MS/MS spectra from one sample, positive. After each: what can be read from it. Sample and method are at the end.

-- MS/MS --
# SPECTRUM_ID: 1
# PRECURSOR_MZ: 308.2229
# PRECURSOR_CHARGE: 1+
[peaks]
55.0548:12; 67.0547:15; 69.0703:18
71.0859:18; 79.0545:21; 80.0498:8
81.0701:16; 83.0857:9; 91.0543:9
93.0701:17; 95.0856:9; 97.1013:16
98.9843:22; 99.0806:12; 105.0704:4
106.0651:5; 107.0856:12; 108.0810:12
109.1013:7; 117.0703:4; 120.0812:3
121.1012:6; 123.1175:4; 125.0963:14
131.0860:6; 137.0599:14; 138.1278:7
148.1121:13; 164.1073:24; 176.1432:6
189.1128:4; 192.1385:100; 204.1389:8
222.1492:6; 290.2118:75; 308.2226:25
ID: Peaks explained: 290.2118 C18H28NO2+, 192.1385 C12H18NO+, 164.1073 C10H14NO+. The ion is C18H30NO3+. tR 10.9 min.

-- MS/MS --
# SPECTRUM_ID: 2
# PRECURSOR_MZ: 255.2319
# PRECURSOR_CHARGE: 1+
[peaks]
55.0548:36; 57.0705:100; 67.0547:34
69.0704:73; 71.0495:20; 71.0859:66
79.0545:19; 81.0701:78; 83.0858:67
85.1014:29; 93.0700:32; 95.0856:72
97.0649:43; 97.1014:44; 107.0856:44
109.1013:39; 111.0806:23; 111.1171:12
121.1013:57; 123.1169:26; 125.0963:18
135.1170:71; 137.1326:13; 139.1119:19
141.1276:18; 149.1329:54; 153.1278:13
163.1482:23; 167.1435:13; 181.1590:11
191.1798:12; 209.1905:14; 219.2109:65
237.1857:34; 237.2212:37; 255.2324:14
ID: Main product ions: 95.0856 C7H11+, 83.0858 C6H11+, 81.0701 C6H9+, 71.0859 C5H11+, 69.0704 C5H9+, 57.0705 C4H9+. The ion is C16H31O2+. Class: Fatty Acyls. tR 10.9 min.

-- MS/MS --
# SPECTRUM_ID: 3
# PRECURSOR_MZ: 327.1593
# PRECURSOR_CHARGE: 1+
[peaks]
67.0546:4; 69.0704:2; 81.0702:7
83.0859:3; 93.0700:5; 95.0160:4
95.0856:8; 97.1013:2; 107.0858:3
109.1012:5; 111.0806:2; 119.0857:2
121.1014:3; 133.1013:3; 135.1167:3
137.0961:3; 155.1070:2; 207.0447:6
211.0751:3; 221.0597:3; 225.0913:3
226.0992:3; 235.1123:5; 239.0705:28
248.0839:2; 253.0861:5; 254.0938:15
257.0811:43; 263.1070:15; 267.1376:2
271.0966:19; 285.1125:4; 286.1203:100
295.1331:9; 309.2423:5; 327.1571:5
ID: Fragments: 271.0966 C16H15O4+, 263.1070 C18H15O2+, 257.0811 C15H13O4+, 239.0705 C15H11O3+. The ion is C20H23O4+. tR 10.9 min.

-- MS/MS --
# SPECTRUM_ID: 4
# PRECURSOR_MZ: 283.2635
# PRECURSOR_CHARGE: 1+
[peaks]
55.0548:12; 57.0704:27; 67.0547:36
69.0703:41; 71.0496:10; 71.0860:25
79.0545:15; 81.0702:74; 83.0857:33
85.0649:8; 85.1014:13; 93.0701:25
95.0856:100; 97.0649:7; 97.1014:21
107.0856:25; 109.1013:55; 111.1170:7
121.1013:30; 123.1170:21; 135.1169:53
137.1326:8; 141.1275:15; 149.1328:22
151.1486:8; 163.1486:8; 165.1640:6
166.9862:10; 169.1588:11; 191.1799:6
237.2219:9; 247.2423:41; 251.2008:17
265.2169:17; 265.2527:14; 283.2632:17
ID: Assigned ions: 109.1013 C8H13+, 95.0856 C7H11+, 81.0702 C6H9+. Ion C18H35O2+, likely [M+H]+ of C18H34O2; structure open. tR 10.9 min.

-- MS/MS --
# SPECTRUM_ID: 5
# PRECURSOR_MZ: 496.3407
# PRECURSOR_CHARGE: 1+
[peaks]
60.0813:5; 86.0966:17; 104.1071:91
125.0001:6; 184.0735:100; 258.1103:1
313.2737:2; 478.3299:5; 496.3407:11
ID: Fragments: 478.3299 C24H49NO6P+, 184.0735 C5H15NO4P+, 125.0001 C2H6O4P+, 104.1071 C5H14NO+, 86.0966 C5H12N+, 60.0813 C3H10N+. Level 3: LPC 16:0 | C24H50NO7P | [M+H]+. The spectrum gives chain length, not branching or attachment site. tR 11.0 min.

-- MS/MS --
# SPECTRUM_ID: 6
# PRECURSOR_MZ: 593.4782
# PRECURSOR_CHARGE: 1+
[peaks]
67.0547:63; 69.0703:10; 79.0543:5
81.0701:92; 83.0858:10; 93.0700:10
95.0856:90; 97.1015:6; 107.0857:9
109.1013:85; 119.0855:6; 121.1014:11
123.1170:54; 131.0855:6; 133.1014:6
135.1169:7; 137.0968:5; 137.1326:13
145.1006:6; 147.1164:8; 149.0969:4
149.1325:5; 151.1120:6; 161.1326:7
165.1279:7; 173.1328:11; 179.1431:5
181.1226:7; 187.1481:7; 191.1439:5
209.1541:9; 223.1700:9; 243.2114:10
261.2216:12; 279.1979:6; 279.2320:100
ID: Fragment formulas: 279.2320 C18H31O2+, 109.1013 C8H13+, 95.0856 C7H11+, 81.0701 C6H9+. The ion is C36H65O6+. tR 11.0 min.

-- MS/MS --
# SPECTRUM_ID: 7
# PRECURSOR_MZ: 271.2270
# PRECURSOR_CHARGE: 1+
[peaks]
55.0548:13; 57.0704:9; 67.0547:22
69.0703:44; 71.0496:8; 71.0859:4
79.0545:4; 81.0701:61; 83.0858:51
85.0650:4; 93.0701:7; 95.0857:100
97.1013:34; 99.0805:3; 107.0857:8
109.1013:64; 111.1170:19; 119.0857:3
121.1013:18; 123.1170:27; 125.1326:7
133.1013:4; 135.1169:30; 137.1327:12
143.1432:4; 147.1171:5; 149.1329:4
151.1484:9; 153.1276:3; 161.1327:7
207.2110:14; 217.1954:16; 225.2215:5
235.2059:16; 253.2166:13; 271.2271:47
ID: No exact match. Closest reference: FA 16:1 ([M+H]+ 255.2319), shifted by +15.9949 (+O). So [M+H]+ of C16H30O3. Reads as an extra oxygen (hydroxylated or oxidized form). Treat the relationship as a lead only. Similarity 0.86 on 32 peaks. tR 11.0 min.

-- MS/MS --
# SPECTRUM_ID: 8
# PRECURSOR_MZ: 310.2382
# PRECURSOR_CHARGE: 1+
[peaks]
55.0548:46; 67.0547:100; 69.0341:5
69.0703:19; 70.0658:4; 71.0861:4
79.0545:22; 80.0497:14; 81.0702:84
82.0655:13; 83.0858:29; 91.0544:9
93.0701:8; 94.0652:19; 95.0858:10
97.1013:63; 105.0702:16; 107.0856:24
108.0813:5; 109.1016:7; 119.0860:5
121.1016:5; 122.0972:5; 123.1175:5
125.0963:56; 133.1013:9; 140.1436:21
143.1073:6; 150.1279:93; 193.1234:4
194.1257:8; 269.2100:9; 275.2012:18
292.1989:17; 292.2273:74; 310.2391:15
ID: Fragments: 150.1279 C10H16N+, 81.0702 C6H9+, 67.0547 C5H7+. The ion is C18H32NO3+. tR 11.0 min.

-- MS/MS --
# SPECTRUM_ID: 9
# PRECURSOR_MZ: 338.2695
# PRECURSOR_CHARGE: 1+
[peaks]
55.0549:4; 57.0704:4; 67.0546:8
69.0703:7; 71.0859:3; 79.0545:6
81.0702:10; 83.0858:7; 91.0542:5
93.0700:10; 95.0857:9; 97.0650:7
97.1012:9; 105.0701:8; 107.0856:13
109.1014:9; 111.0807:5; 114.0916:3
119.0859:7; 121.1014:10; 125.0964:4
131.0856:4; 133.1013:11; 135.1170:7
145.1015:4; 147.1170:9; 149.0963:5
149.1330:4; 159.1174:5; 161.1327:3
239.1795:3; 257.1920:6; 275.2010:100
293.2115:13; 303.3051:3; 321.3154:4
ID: Fragment formulas: 293.2115 C18H29O3+, 275.2010 C18H27O2+, 107.0856 C8H11+, 95.0857 C7H11+, 93.0700 C7H9+, 81.0702 C6H9+. The ion is C20H36NO3+. tR 11.0 min.

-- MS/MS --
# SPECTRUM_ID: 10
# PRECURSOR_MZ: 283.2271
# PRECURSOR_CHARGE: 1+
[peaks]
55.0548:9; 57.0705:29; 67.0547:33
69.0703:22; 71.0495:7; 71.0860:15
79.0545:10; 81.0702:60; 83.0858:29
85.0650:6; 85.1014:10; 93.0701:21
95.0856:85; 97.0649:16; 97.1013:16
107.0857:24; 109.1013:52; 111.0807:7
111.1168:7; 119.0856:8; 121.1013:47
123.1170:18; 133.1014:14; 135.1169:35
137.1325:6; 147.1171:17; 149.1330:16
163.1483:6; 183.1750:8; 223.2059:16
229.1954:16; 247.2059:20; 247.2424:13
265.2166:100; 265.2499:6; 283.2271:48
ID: The ion is C17H31O3+. tR 11.1 min.

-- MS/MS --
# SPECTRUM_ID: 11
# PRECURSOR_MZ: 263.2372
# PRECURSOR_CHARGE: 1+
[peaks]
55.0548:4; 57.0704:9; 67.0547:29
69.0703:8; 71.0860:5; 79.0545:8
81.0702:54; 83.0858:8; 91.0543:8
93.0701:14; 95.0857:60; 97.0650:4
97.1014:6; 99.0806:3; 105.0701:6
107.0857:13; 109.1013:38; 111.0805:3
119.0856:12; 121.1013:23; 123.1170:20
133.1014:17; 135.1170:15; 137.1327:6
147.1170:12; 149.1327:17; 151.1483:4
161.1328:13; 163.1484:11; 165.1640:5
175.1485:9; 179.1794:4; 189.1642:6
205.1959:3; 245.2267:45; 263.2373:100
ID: Peaks explained: 245.2267 C18H29+, 95.0857 C7H11+, 81.0702 C6H9+. The ion is C18H31O+. tR 11.1 min.

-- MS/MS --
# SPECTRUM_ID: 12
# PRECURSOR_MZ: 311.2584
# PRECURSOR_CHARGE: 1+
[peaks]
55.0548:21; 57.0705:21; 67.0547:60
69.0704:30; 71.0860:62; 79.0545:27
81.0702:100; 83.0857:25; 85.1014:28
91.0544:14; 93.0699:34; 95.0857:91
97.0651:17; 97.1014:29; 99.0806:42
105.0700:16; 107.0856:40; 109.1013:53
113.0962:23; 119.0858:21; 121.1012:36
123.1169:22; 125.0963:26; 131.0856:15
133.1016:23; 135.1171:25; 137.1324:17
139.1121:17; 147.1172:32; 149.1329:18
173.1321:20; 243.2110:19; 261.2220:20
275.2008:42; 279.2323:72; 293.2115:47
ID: Main product ions: 95.0857 C7H11+, 81.0702 C6H9+. The ion is C19H35O3+. Class: Fatty Acyls. tR 11.1 min.

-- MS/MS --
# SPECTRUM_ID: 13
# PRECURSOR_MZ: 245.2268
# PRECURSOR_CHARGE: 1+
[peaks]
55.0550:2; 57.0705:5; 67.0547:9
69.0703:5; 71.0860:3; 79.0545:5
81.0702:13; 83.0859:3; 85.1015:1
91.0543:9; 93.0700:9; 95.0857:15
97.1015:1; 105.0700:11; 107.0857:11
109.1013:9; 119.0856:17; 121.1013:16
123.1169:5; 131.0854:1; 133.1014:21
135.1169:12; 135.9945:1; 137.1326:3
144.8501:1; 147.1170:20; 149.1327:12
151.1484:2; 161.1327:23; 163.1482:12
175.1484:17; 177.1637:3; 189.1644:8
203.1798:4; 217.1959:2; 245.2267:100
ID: Fragments: 175.1484 C13H19+, 161.1327 C12H17+, 147.1170 C11H15+, 119.0856 C9H11+, 95.0857 C7H11+, 81.0702 C6H9+. The ion is C18H29+. tR 11.2 min.

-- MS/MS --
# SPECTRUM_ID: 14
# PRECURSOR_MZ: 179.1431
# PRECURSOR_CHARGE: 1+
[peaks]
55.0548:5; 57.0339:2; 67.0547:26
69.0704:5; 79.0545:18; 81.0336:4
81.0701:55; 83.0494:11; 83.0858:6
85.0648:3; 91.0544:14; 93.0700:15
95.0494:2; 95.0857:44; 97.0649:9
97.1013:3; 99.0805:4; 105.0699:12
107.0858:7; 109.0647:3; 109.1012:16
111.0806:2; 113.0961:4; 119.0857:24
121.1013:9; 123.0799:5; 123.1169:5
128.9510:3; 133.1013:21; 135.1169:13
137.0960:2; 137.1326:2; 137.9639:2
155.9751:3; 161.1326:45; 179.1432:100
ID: Assigned ions: 161.1326 C12H17+, 81.0701 C6H9+. The ion is C12H19O+. tR 11.2 min.

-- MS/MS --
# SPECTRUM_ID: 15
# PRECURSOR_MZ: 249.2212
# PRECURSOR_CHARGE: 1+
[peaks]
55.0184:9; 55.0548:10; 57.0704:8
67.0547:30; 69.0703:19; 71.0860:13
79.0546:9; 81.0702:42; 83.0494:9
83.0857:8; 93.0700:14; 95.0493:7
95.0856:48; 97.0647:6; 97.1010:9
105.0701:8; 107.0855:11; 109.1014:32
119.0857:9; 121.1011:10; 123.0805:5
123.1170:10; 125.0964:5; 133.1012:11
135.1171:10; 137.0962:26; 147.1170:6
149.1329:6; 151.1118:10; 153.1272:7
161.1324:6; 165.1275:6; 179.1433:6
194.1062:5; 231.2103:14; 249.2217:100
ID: Assigned ions: 95.0856 C7H11+, 81.0702 C6H9+. The ion is C17H29O+. tR 11.2 min.

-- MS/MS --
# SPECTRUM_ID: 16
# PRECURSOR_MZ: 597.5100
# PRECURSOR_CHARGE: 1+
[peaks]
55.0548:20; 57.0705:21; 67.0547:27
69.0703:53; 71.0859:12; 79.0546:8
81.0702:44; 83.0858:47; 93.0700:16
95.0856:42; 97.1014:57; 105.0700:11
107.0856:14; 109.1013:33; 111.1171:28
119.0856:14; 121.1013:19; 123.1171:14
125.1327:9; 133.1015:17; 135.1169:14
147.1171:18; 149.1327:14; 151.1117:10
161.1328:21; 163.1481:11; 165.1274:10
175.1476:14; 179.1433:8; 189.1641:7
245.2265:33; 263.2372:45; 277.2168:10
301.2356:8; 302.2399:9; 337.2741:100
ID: Fragment formulas: 337.2741 C21H37O3+, 97.1014 C7H13+, 83.0858 C6H11+, 69.0703 C5H9+. The ion is C36H69O6+. Class: Fatty Acyls. tR 11.2 min.

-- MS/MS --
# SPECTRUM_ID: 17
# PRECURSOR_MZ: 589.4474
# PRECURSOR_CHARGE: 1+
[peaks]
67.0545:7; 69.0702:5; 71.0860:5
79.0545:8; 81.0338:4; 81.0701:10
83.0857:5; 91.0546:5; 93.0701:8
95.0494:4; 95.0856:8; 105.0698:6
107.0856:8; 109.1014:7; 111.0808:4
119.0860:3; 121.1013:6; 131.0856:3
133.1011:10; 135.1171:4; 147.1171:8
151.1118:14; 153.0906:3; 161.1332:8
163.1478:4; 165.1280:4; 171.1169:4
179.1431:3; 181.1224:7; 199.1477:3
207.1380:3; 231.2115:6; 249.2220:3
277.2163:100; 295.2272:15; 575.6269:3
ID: Assigned ions: 295.2272 C18H31O3+, 277.2163 C18H29O2+, 151.1118 C10H15O+, 107.0856 C8H11+, 81.0701 C6H9+, 79.0545 C6H7+. The ion is C36H61O6+. tR 11.2 min.

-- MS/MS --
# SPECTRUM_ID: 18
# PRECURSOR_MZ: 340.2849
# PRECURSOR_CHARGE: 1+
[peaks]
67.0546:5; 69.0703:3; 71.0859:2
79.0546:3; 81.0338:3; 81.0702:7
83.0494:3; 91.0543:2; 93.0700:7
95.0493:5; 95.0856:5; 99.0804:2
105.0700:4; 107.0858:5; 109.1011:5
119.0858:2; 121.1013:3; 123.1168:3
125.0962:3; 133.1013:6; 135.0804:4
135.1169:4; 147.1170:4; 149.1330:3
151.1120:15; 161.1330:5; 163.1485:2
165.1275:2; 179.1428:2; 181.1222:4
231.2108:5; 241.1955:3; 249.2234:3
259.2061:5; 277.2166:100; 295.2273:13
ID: Fragment formulas: 295.2273 C18H31O3+, 277.2166 C18H29O2+, 151.1120 C10H15O+, 95.0493 C6H7O+, 93.0700 C7H9+, 81.0702 C6H9+. The ion is C20H38NO3+. tR 11.2 min.

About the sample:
Mass spectrometer: Q Exactive
Method: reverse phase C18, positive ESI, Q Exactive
Material: Pickles
Extract: methanol-water 1:1
Project: Burger ingredients common human diet
Tags: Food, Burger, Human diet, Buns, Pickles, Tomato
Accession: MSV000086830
